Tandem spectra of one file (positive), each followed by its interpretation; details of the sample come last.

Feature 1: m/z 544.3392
- 544.340 | 0.06 C28H51NO7P+ (precursor)
- 526.330 | 0.02
- 184.074 | 1.00 C5H15NO4P+
- 125.000 | 0.08 C2H6O4P+
- 104.107 | 0.86 C5H14NO+
- 86.097 | 0.21 C5H12N+
- 60.081 | 0.07 C3H10N+
Best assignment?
Fragments are those of a lysophosphatidylcholine. Mass fits LPC 20:4, C28H50NO7P, as [M+H]+. The chain is known only by its carbons and double bonds. Elutes at 694 s.

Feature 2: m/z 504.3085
- 363.290 | 1.00 C23H39O3+
- 332.295 | 0.10 C22H38NO+
- 135.117 | 0.09 C10H15+
- 133.101 | 0.07 C10H13+
- 121.101 | 0.09 C9H13+
- 109.101 | 0.08 C8H13+
- 107.085 | 0.11 C8H11+
- 95.086 | 0.22 C7H11+
- 93.070 | 0.17 C7H9+
- 91.054 | 0.08 C7H7+
- 81.070 | 0.26 C6H9+
- 79.054 | 0.10 C6H7+
- 67.055 | 0.21 C5H7+
- 62.061 | 0.48 C2H8NO+
Best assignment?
Fragments are those of a lysophosphatidylethanolamine. Mass fits LPE 20:3, C25H46NO7P, as [M+H]+. Elutes at 695 s.

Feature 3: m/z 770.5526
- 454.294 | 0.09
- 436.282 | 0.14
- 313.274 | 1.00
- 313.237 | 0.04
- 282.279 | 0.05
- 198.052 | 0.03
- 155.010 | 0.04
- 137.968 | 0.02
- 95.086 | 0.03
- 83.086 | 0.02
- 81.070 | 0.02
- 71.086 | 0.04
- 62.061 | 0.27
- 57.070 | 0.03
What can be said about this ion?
Unassigned. Elutes at 695 s.

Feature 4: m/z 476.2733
- 476.275 | 0.20 C21H44NNaO7P+ (precursor)
- 433.233 | 1.00 C19H39NaO7P+ (loss of C2H5N)
- 415.222 | 0.29 C19H37NaO6P+ (loss of C2H7NO)
- 353.265 | 0.04 C19H38NaO4+
- 335.258 | 0.03
- 313.274 | 0.40 C19H37O3+
- 195.003 | 0.12 C3H9NaO6P+
- 176.993 | 0.05 C3H7NaO5P+
- 164.008 | 0.05 C2H8NNaO4P+
- 145.998 | 0.06 C2H6NNaO3P+
- 120.966 | 0.18
- 89.060 | 0.06
- 71.086 | 0.04 C5H11+
- 57.070 | 0.04 C4H9+
Identity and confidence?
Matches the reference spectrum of LPE 16:0: C21H44NO7P, ion [M+Na]+. Compound class: lysophosphatidylethanolamine. Elutes at 696 s.

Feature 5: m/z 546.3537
- 546.356 | 0.04 C28H53NO7P+ (precursor)
- 184.073 | 1.00 C5H15NO4P+
- 125.000 | 0.07 C2H6O4P+
- 104.107 | 0.64 C5H14NO+
- 86.097 | 0.18 C5H12N+
- 60.081 | 0.05 C3H10N+
Annotation?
lysophosphatidylcholine; LPC 20:3; C28H52NO7P; [M+H]+. Elutes at 697 s.

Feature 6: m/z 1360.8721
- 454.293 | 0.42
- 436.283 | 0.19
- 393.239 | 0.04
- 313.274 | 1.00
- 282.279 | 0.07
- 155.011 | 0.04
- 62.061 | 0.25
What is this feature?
Unknown. Elutes at 698 s.

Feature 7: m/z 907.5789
- 454.293 | 0.21 C21H45NO7P+
- 436.283 | 0.17 C21H43NO6P+
- 393.240 | 0.04
- 313.274 | 1.00 C19H37O3+
- 282.279 | 0.07 C18H36NO+
- 155.011 | 0.05 C3H8O5P+
- 95.086 | 0.03
- 71.086 | 0.03
- 62.061 | 0.25 C2H8NO+
- 57.070 | 0.04
Identity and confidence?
Composition C42H89N2O14P2+; not identified further. Class: Glycerophospholipids. Confidence 0.99. Elutes at 698 s.

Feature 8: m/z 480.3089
- 339.290 | 1.00 C21H39O3+
- 135.117 | 0.06 C10H15+
- 121.101 | 0.07 C9H13+
- 109.101 | 0.06 C8H13+
- 107.086 | 0.04
- 97.101 | 0.08 C7H13+
- 95.086 | 0.11 C7H11+
- 93.070 | 0.04
- 83.086 | 0.10 C6H11+
- 81.070 | 0.09 C6H9+
- 69.070 | 0.11 C5H9+
- 67.055 | 0.05 C5H7+
- 57.070 | 0.04 C4H9+
- 57.034 | 0.04 C3H5O+
Which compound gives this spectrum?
Level 3: LPE 18:1 | C23H46NO7P | [M+H]+. Elutes at 699 s.

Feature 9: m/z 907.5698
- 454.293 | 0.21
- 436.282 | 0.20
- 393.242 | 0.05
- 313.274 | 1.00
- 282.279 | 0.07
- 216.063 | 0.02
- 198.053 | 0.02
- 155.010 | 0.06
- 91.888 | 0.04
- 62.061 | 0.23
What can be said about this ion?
Not annotated. Elutes at 699 s.

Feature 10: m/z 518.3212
- 518.322 | 0.06 C24H50NNaO7P+ (precursor)
- 459.249 | 0.22 C21H41NaO7P+ (loss of C3H9N)
- 313.274 | 0.07 C19H37O3+
- 146.982 | 0.13 C2H5NaO4P+
- 104.107 | 1.00 C5H14NO+
- 86.097 | 0.15 C5H12N+
What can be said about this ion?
C24H50NO7P, seen as [M+Na]+: LPC 16:0. Class: lysophosphatidylcholine. Elutes at 700 s.

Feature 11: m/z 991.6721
- 496.340 | 0.21 C24H51NO7P+
- 478.330 | 0.04 C24H49NO6P+
- 184.073 | 0.99 C5H15NO4P+
- 125.000 | 0.04 C2H6O4P+
- 104.107 | 1.00 C5H14NO+
- 86.097 | 0.16 C5H12N+
- 60.081 | 0.05 C3H10N+
Annotation?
Composition C48H101N2O14P2+; not identified further. Class: Glycerophospholipids. Confidence 0.98. Elutes at 700 s.

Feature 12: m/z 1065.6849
- 570.356 | 0.04
- 496.340 | 0.09
- 184.074 | 0.96
- 125.000 | 0.06
- 104.107 | 1.00 C5H14NO+
- 86.097 | 0.19 C5H12N+
- 60.081 | 0.06 C3H10N+
Identity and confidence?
Lipid LPC 18:1 (C26H52NO7P, [2M+Na]+); chains and positions are not fixed. This ion alone may not settle the call. Confidence 0.91. Elutes at 701 s.

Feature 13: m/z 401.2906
- 239.237 | 0.40 C16H31O+
- 127.039 | 0.83 C6H7O3+
- 109.101 | 0.60 C8H13+
- 109.029 | 0.70 C6H5O2+
- 97.028 | 0.46 C5H5O2+
- 95.086 | 0.90 C7H11+
- 85.101 | 0.51 C6H13+
- 85.029 | 0.79 C4H5O2+
- 83.086 | 0.53 C6H11+
- 81.070 | 0.58 C6H9+
- 81.034 | 0.79 C5H5O+
- 71.086 | 0.81 C5H11+
- 69.034 | 0.59 C4H5O+
- 57.070 | 1.00 C4H9+
What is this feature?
Composition C22H41O6+; not identified further. Confidence 1.00. Elutes at 704 s.

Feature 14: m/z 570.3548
- 570.356 | 0.04 C30H53NO7P+ (precursor)
- 184.073 | 1.00 C5H15NO4P+
- 125.000 | 0.08 C2H6O4P+
- 105.070 | 0.06 C8H9+
- 104.107 | 0.92 C5H14NO+
- 86.097 | 0.23 C5H12N+
- 60.081 | 0.07 C3H10N+
Annotation?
Lipid: LPC 22:5 (C30H52NO7P, [M+H]+). Elutes at 705 s.

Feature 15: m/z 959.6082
- 480.309 | 0.22
- 462.298 | 0.18 C23H45NO6P+
- 419.256 | 0.03
- 339.290 | 1.00 C21H39O3+
- 308.295 | 0.07 C20H38NO+
- 265.253 | 0.04
- 216.063 | 0.03
- 198.053 | 0.02
- 155.011 | 0.06 C3H8O5P+
- 97.101 | 0.03
- 95.086 | 0.04 C7H11+
- 83.086 | 0.03
- 69.070 | 0.02
- 62.061 | 0.30 C2H8NO+
What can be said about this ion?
Composition C46H93N2O14P2+; not identified further. Class: Glycerophospholipids. Confidence 0.94. Elutes at 705 s.

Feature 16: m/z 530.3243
- 389.306 | 1.00 C25H41O3+
- 358.311 | 0.13 C24H40NO+
- 133.101 | 0.11 C10H13+
- 119.086 | 0.15 C9H11+
- 107.086 | 0.15 C8H11+
- 105.070 | 0.18 C8H9+
- 98.984 | 0.11 H4O4P+
- 95.086 | 0.23 C7H11+
- 93.070 | 0.19 C7H9+
- 91.054 | 0.16 C7H7+
- 81.070 | 0.24 C6H9+
- 79.055 | 0.14 C6H7+
- 67.055 | 0.25 C5H7+
- 62.061 | 0.72 C2H8NO+
Annotation?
LPE 22:4, C27H48NO7P, [M+H]+; lysophosphatidylethanolamine by its class-specific fragments. Elutes at 705 s.

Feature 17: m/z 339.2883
- 339.290 | 1.00 C21H39O3+ (precursor)
- 135.117 | 0.07 C10H15+
- 121.102 | 0.10 C9H13+
- 109.101 | 0.09 C8H13+
- 107.086 | 0.06 C8H11+
- 97.101 | 0.13 C7H13+
- 95.086 | 0.17 C7H11+
- 93.070 | 0.07 C7H9+
- 83.086 | 0.16 C6H11+
- 81.070 | 0.15 C6H9+
- 69.070 | 0.20 C5H9+
- 67.055 | 0.09 C5H7+
- 57.070 | 0.06 C4H9+
- 55.055 | 0.08 C4H7+
Annotation?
Composition C21H39O3+; not identified further. Class: Glycerolipids. Confidence 1.00. May be an in-source fragment of scan 15. Elutes at 706 s.

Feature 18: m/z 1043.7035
- 522.356 | 0.17
- 504.346 | 0.03
- 184.073 | 1.00 C5H15NO4P+
- 125.000 | 0.05 C2H6O4P+
- 104.107 | 0.99 C5H14NO+
- 86.097 | 0.17 C5H12N+
- 60.081 | 0.05 C3H10N+
Identity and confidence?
Composition C52H105N2O14P2+; not identified further. Class: Glycerophospholipids. Confidence 0.99. Elutes at 708 s.

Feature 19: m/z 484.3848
- 467.360 | 0.08 C24H51O8+ (loss of NH3)
- 327.201 | 0.07 C14H31O8+
- 229.216 | 0.05 C14H29O2+
- 184.074 | 0.08
- 177.113 | 0.10 C8H17O4+
- 133.086 | 0.45 C6H13O3+
- 125.000 | 0.05
- 105.110 | 0.32
- 104.107 | 1.00
- 89.060 | 0.88 C4H9O2+
- 86.097 | 0.11
- 85.101 | 0.23 C6H13+
- 71.086 | 0.24 C5H11+
- 57.070 | 0.16 C4H9+
Annotation?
Composition C24H54NO8+; not identified further. Class: Organooxygen compounds. Confidence 0.96. Elutes at 709 s.

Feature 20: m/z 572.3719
- 572.372 | 0.04 C30H55NO7P+ (precursor)
- 184.073 | 1.00 C5H15NO4P+
- 125.000 | 0.07 C2H6O4P+
- 104.107 | 0.90 C5H14NO+
- 86.097 | 0.24 C5H12N+
- 60.081 | 0.07 C3H10N+
Which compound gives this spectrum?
Fragments are those of a lysophosphatidylcholine. Mass fits LPC 22:4, C30H54NO7P, as [M+H]+. Double-bond position and branching are not determined. Elutes at 709 s.

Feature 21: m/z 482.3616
- 482.361 | 0.10 C24H53NO6P+ (precursor)
- 184.073 | 0.11 C5H15NO4P+
- 125.000 | 0.05 C2H6O4P+
- 104.107 | 1.00 C5H14NO+
- 86.097 | 0.10 C5H12N+
- 60.081 | 0.04 C3H10N+
Which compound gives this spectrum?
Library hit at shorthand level: LPC O-16:0 | C24H52NO6P | [M+H]+. Class: ether lysophosphatidylcholine. Elutes at 711 s.

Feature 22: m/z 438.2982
- 438.298 | 0.21 C21H45NO6P+ (precursor)
- 420.288 | 0.18 C21H43NO5P+ (loss of H2O)
- 364.262 | 0.05 C18H39NO4P+ (loss of C3H6O2)
- 284.295 | 0.45 C18H38NO+
- 266.285 | 1.00 C18H36N+
- 198.053 | 0.02 C5H13NO5P+
- 155.011 | 0.07 C3H8O5P+
- 142.027 | 0.03 C2H9NO4P+
- 97.101 | 0.03 C7H13+
- 84.081 | 0.10 C5H10N+
- 83.086 | 0.03 C6H11+
- 69.070 | 0.03
Annotation?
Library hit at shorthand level: LPE O-16:1 | C21H44NO6P | [M+H]+. Belongs to ether lysophosphatidylethanolamine. Elutes at 711 s.

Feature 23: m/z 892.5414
- 818.796 | 0.07
- 804.851 | 0.06
- 755.115 | 0.06
- 269.154 | 0.06 C18H21O2+
- 225.127 | 0.30 C16H17O+
- 177.113 | 0.13
- 147.080 | 0.16 C10H11O+
- 144.066 | 0.06
- 133.086 | 0.46
- 131.086 | 0.11 C10H11+
- 105.070 | 1.00 C8H9+
- 91.891 | 0.06
- 89.060 | 0.78
- 87.044 | 0.16 C4H7O2+
Identity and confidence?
C48H78NO14+; most likely C48H74O14 as [M+NH4]+. No structure assigned. Class: Benzene and substituted derivatives. Confidence 0.93. Elutes at 712 s.
Possible structures for C48H74O14 [M+NH4]+ (probability): 30% CC(c1ccccc1)c1ccc(OCCOCCOCCOCCOCCOCCOCCOCCOCCOCCOCCOCCOCCO)c(C(C)c2ccccc2)c1 | 70% none of these

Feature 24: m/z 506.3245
- 365.305 | 1.00 C23H41O3+
- 334.310 | 0.14 C22H40NO+
- 291.268 | 0.07 C20H35O+
- 155.010 | 0.08 C3H8O5P+
- 121.101 | 0.10 C9H13+
- 109.101 | 0.10 C8H13+
- 107.086 | 0.06 C8H11+
- 95.086 | 0.19 C7H11+
- 93.070 | 0.07 C7H9+
- 83.086 | 0.06 C6H11+
- 81.070 | 0.18 C6H9+
- 69.070 | 0.08 C5H9+
- 67.055 | 0.12 C5H7+
- 62.061 | 0.45 C2H8NO+
Which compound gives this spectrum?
Lipid: LPE 20:2 (C25H48NO7P, [M+H]+). Elutes at 712 s.

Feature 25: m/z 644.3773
- 560.335 | 0.09 C28H51NO8P+ (loss of CH8O4)
- 542.324 | 0.05 C28H49NO7P+
- 341.306 | 1.00 C21H41O3+
- 220.038 | 0.13 C7H11NO5P+
- 206.103 | 0.06 C8H16NO5+
- 188.092 | 0.36 C8H14NO4+
- 170.081 | 0.07 C8H12NO3+
- 152.071 | 0.16 C8H10NO2+
- 140.071 | 0.21 C7H10NO2+
- 134.060 | 0.08 C8H8NO+
- 122.060 | 0.29 C7H8NO+
- 106.065 | 0.10 C7H8N+
- 71.086 | 0.07 C5H11+
- 57.070 | 0.09 C4H9+
Annotation?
C29H59NO12P+; most likely C29H58NO12P as [M+H]+. No structure assigned. Class: Glycerophospholipids. Confidence 0.93. Elutes at 717 s.
Possible structures for C29H58NO12P [M+H]+ (probability): 19% CCCCCCCCCCCCCCCCCC(=O)OCC(O)COP(=O)(O)OCCNCC1(O)OCC(O)C(O)C1O | 15% CCCCCCCCCCCCCCCCCC(=O)OC(CO)COP(=O)(O)OCCNCC1(O)OCC(O)C(O)C1O | 66% none of these

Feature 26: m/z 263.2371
- 263.237 | 1.00 C18H31O+ (precursor)
- 245.227 | 0.56 C18H29+ (loss of H2O)
- 161.133 | 0.12 C12H17+
- 149.133 | 0.12 C11H17+
- 147.117 | 0.12 C11H15+
- 133.101 | 0.12 C10H13+
- 123.117 | 0.22 C9H15+
- 121.101 | 0.14 C9H13+
- 116.071 | 0.11
- 109.101 | 0.34 C8H13+
- 107.086 | 0.12 C8H11+
- 95.086 | 0.47 C7H11+
- 81.070 | 0.40 C6H9+
- 67.055 | 0.20 C5H7+
What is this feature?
Composition C18H31O+; not identified further. Class: Fatty Acyls. Confidence 1.00. Elutes at 717 s.

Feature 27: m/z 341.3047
- 341.306 | 1.00 C21H41O3+ (precursor)
- 123.117 | 0.06 C9H15+
- 109.101 | 0.13 C8H13+
- 97.101 | 0.12 C7H13+
- 95.086 | 0.22 C7H11+
- 85.101 | 0.22 C6H13+
- 83.086 | 0.10 C6H11+
- 81.070 | 0.15 C6H9+
- 71.086 | 0.39 C5H11+
- 69.070 | 0.08 C5H9+
- 67.055 | 0.09 C5H7+
- 57.070 | 0.51 C4H9+
- 57.034 | 0.15 C3H5O+
- 55.055 | 0.06 C4H7+
What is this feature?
Composition C21H41O3+; not identified further. Class: Glycerolipids. Confidence 1.00. Elutes at 724 s.

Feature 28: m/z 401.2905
- 239.237 | 0.37 C16H31O+
- 127.039 | 0.88 C6H7O3+
- 109.101 | 0.49 C8H13+
- 109.029 | 0.59 C6H5O2+
- 97.028 | 0.37 C5H5O2+
- 95.086 | 0.99 C7H11+
- 85.101 | 0.54 C6H13+
- 85.029 | 0.75 C4H5O2+
- 83.086 | 0.61 C6H11+
- 81.070 | 0.49 C6H9+
- 81.034 | 0.87 C5H5O+
- 71.086 | 0.84 C5H11+
- 69.034 | 0.68 C4H5O+
- 57.070 | 1.00 C4H9+
Which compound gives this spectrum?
Composition C22H41O6+; not identified further. Confidence 1.00. Elutes at 726 s.

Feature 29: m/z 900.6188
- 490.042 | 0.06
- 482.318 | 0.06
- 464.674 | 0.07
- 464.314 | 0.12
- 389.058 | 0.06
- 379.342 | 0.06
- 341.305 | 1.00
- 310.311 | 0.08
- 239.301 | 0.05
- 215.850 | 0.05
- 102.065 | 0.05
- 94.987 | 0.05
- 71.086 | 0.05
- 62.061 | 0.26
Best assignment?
No confident match or formula. Elutes at 730 s.

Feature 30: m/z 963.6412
- 482.325 | 0.19 C23H49NO7P+
- 464.314 | 0.18 C23H47NO6P+
- 421.271 | 0.05
- 341.306 | 1.00 C21H41O3+
- 310.311 | 0.08 C20H40NO+
- 216.063 | 0.03
- 155.010 | 0.07 C3H8O5P+
- 95.086 | 0.03
- 71.086 | 0.03
- 62.061 | 0.29 C2H8NO+
- 57.071 | 0.03
What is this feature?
Composition C46H97N2O14P2+; not identified further. Class: Glycerophospholipids. Confidence 0.96. Elutes at 731 s.

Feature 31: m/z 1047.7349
- 621.938 | 0.02
- 524.372 | 0.15
- 506.361 | 0.03
- 184.073 | 1.00 C5H15NO4P+
- 125.000 | 0.05 C2H6O4P+
- 104.107 | 0.98 C5H14NO+
- 86.097 | 0.16 C5H12N+
- 60.081 | 0.05 C3H10N+
Which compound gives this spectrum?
Composition C52H109N2O14P2+; not identified further. Class: Glycerophospholipids. Confidence 0.99. Elutes at 740 s.

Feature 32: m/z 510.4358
- 510.437 | 0.13 C27H60NO7+ (precursor)
- 498.354 | 0.06
- 412.109 | 0.04
- 341.304 | 0.10
- 283.175 | 1.00 C12H27O7+
- 239.150 | 0.05 C10H23O6+
- 231.120 | 0.05
- 177.112 | 0.13
- 133.086 | 0.63
- 89.060 | 0.71
- 81.873 | 0.04
- 72.081 | 0.32
Identity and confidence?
Composition C27H60NO7+; not identified further. Confidence 0.98. Elutes at 748 s.

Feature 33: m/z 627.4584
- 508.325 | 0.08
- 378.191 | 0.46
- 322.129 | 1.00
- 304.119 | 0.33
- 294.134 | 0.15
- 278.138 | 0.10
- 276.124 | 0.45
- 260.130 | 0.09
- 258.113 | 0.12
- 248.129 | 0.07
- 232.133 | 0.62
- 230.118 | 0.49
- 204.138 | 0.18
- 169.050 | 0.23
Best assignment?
Unassigned. Elutes at 760 s.

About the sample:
Organism: Bacteroides thetaiotaomicron
MS platform: Q Exactive
This injection: medium: PSB; extract: C18 SPE, methanol-water (1:1); method: C18 reverse phase, positive mode, Q Exactive; strain: VPI-5482; time: 0 h; treatment: Mayonnaise extract
Data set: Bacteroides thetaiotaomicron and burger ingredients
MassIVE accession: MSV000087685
